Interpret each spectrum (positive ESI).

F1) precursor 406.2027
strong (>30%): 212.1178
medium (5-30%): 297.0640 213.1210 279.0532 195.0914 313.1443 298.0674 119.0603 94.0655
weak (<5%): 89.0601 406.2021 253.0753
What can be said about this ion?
Ion formula C26H24N5+; adduct and structure open. Confidence 0.98. Retention time: 49.5 min.

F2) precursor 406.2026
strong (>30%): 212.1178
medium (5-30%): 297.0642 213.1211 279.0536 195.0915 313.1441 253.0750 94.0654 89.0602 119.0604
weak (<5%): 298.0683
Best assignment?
Ion formula C26H24N5+; adduct and structure open. Likely class: Benzene and substituted derivatives. Confidence 0.98. Retention time: 49.7 min.

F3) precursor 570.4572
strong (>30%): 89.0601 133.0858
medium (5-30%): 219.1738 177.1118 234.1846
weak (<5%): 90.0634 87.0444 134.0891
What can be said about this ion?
C29H64NO9+; most likely C29H60O9 as [M+NH4]+. No structure assigned. Confidence 0.92. Retention time: 49.7 min.
Structure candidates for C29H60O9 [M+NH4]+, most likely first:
CCCCCCCCCCCC(C)OCCOCCOCCOCCOCCOCCOCCOCCO: 26%
CCCCCCCCCCCCCOCCOCCOCCOCCOCCOCCOCCOCCO: 14%
CCCCCCCCCCC(CC)OCCOCCOCCOCCOCCOCCOCCOCCO (in silico): 4%
CCCCCCC(CCCCCC)OCCOCCOCCOCCOCCOCCOCCOCCO (in silico): 3%
other: 53%

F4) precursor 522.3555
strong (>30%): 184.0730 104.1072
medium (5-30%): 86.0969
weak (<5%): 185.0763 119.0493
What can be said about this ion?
Fragments are those of a lysophosphatidylcholine. Mass fits LPC 18:1, C26H52NO7P, as [M+H]+. Retention time: 49.3 min.

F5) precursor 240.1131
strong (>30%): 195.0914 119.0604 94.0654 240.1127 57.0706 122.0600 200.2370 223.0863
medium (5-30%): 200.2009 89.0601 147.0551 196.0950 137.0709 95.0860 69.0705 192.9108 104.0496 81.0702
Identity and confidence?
C14H14N3O+; most likely C14H13N3O as [M+H]+. No structure assigned. Confidence 0.95. Retention time: 49.2 min.

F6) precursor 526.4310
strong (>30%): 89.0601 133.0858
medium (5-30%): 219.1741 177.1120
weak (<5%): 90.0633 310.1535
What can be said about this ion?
C27H60NO8+; most likely C27H56O8 as [M+NH4]+. No structure assigned. Likely class: Organooxygen compounds. Confidence 0.95. Retention time: 49.7 min.
Structure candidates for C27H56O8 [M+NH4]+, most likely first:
CCCCCCCCCCCCCOCCOCCOCCOCCOCCOCCOCCO: 19%
CCCCCCCCCCCC(C)OCCOCCOCCOCCOCCOCCOCCO (in silico): 10%
other: 71%

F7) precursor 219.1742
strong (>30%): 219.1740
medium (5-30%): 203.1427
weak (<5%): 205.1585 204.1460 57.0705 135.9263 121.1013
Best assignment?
Ion formula C15H23O+; adduct and structure open. Confidence 1.00. Retention time: 49.4 min.
Structure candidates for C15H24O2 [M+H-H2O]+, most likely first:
3,5-Di-tert-butyl-4-hydroxybenzyl alcohol, CC(C)(C)c1cc(CO)cc(C(C)(C)C)c1O: 29%
2,6-di-tert-butyl-4-methoxyphenol, COc1cc(C(C)(C)C)c(O)c(C(C)(C)C)c1: 5%
other: 66%

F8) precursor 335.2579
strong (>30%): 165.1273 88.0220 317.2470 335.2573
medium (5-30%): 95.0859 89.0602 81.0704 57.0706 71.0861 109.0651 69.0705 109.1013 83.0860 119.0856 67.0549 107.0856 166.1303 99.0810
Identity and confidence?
Ion formula C21H35O3+; adduct and structure open. Confidence 1.00. Retention time: 49.6 min.

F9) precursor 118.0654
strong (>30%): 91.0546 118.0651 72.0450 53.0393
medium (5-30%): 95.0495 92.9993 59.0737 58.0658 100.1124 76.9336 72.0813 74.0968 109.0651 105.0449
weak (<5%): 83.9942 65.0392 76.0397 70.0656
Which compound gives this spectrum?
Ion formula C8H8N+; adduct and structure open. Confidence 0.90. Retention time: 49.6 min.

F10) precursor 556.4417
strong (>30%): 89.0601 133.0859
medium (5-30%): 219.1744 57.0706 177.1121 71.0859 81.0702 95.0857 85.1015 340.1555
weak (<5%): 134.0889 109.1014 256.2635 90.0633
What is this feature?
C28H62NO9+; most likely C28H58O9 as [M+NH4]+. No structure assigned. Confidence 0.94. Retention time: 49.5 min.
Structure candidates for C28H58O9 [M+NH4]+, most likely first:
Octaethylene glycol monododecyl ether, CCCCCCCCCCCCOCCOCCOCCOCCOCCOCCOCCOCCO: 52%
other: 48%

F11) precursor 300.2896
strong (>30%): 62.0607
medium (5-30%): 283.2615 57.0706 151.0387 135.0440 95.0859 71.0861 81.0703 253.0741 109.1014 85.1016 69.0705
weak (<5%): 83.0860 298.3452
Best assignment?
Fragments are those of a N-acylethanolamine. Mass fits NAE 16:0, C18H37NO2, as [M+H]+. Retention time: 49.6 min.

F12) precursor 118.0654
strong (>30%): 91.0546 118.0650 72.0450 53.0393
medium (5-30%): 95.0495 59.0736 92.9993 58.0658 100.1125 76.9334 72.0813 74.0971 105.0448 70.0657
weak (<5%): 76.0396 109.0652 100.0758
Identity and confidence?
Ion formula C8H8N+; adduct and structure open. Confidence 0.90. Retention time: 49.4 min.

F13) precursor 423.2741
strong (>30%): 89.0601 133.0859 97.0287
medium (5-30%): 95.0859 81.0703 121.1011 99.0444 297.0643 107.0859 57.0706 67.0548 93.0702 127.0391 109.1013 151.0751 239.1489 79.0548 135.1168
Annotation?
Ion formula C24H39O6+; adduct and structure open. Confidence 0.91. Retention time: 49.5 min.

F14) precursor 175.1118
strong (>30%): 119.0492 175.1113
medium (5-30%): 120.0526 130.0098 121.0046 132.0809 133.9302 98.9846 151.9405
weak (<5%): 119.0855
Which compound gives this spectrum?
Ion formula C12H15O+; adduct and structure open. Confidence 0.99. Retention time: 49.6 min.

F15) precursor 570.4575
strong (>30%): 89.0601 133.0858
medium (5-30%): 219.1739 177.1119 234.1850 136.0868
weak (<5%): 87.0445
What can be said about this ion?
C29H64NO9+; most likely C29H60O9 as [M+NH4]+. No structure assigned. Confidence 0.92. Retention time: 49.5 min.
Structure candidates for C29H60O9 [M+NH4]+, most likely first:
CCCCCCCCCCCC(C)OCCOCCOCCOCCOCCOCCOCCOCCO: 26%
CCCCCCCCCCCCCOCCOCCOCCOCCOCCOCCOCCOCCO: 14%
CCCCCCCCCCC(CC)OCCOCCOCCOCCOCCOCCOCCOCCO (in silico): 4%
CCCCCCC(CCCCCC)OCCOCCOCCOCCOCCOCCOCCOCCO (in silico): 3%
other: 53%

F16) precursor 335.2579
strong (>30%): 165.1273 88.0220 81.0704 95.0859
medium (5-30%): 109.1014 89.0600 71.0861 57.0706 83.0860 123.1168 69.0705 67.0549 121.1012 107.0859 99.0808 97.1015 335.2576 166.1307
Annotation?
Ion formula C21H35O3+; adduct and structure open. Confidence 1.00. Retention time: 49.4 min.

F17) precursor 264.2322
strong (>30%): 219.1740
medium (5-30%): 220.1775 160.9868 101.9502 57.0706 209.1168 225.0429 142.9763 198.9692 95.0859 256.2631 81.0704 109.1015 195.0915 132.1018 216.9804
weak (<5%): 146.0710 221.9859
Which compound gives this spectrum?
Ion formula C17H30NO+; adduct and structure open. Confidence 0.92. Retention time: 49.6 min.

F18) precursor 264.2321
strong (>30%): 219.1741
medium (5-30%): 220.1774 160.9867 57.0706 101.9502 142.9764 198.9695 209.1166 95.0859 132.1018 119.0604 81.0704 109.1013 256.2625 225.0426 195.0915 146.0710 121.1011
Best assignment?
Ion formula C17H30NO+; adduct and structure open. Confidence 0.92. Retention time: 49.4 min.

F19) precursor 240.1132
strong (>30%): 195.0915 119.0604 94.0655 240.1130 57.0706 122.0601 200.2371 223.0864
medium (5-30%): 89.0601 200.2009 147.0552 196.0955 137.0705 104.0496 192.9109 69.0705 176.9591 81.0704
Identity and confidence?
C14H14N3O+; most likely C14H13N3O as [M+H]+. No structure assigned. Confidence 0.95. Retention time: 49.4 min.

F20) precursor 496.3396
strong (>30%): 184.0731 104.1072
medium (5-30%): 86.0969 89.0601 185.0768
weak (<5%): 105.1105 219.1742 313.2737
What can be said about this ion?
Level 3: LPC 16:0 | C24H50NO7P | [M+H]+. Branching and the place of the chain on the backbone are not determined. Retention time: 49.2 min.

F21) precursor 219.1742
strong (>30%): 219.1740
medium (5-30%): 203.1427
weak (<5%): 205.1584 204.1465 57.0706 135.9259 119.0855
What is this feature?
Ion formula C15H23O+; adduct and structure open. Confidence 1.00. Retention time: 49.2 min.
Structure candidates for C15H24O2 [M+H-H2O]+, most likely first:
3,5-Di-tert-butyl-4-hydroxybenzyl alcohol, CC(C)(C)c1cc(CO)cc(C(C)(C)C)c1O: 29%
2,6-di-tert-butyl-4-methoxyphenol, COc1cc(C(C)(C)C)c(O)c(C(C)(C)C)c1: 5%
other: 66%

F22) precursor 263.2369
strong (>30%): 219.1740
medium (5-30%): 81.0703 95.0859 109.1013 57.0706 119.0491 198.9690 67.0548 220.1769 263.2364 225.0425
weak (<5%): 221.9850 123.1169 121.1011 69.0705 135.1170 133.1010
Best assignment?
Ion formula C18H31O+; adduct and structure open. Confidence 1.00. Retention time: 49.2 min.

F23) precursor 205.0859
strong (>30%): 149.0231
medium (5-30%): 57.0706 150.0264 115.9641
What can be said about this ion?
Ion formula C12H13O3+; adduct and structure open. Confidence 0.99. Retention time: 49.7 min.
Structure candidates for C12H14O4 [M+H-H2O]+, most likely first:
Monobutyl phthalate, CCCCOC(=O)c1ccccc1C(=O)O: 41%
other: 59%

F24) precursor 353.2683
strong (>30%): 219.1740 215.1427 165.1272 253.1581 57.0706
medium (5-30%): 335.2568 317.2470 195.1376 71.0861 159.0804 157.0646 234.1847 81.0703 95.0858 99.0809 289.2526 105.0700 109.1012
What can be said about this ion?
C21H37O4+; most likely C21H36O4 as [M+H]+. No structure assigned. Confidence 0.91. Retention time: 49.6 min.

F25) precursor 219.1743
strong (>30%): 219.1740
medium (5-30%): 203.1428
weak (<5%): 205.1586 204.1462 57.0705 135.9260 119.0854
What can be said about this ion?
Ion formula C15H23O+; adduct and structure open. Confidence 1.00. Retention time: 49.6 min.
Structure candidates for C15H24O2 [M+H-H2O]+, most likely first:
3,5-Di-tert-butyl-4-hydroxybenzyl alcohol, CC(C)(C)c1cc(CO)cc(C(C)(C)C)c1O: 29%
2,6-di-tert-butyl-4-methoxyphenol, COc1cc(C(C)(C)C)c(O)c(C(C)(C)C)c1: 5%
other: 66%

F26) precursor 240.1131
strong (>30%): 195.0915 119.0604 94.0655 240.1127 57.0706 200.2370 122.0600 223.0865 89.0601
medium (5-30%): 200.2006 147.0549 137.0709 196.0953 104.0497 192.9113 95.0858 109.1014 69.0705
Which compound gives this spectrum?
C14H14N3O+; most likely C14H13N3O as [M+H]+. No structure assigned. Confidence 0.95. Retention time: 49.6 min.

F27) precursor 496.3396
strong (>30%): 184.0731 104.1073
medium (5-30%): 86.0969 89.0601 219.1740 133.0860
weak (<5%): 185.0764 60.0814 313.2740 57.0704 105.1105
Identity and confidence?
[M+H]+ of LPC 16:0, C24H50NO7P (rule-based lipid annotation). Branching and the place of the chain on the backbone are not determined. Retention time: 49.4 min.

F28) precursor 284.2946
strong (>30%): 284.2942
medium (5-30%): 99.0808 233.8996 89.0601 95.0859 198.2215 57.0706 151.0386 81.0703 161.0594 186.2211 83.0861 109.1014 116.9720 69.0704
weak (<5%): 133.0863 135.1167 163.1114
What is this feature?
C18H38NO+; most likely C18H37NO as [M+H]+. No structure assigned. Confidence 0.93. Retention time: 49.4 min.

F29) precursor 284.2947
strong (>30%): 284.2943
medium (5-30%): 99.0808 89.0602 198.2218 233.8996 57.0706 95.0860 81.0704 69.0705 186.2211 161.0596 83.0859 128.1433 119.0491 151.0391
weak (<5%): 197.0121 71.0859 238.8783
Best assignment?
C18H38NO+; most likely C18H37NO as [M+H]+. No structure assigned. Confidence 0.92. Retention time: 49.6 min.

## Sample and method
Organism or sample type: Nelumbo nucifera
Instrument: Q Exactive
Study design: Lotus leaf (Nelumbinis Folium) was analysed by LC-MS/MS for a GNPS molecular networking workshop.
Run details: material: leaf; method: Q Exactive
Title: Workshop molecular network
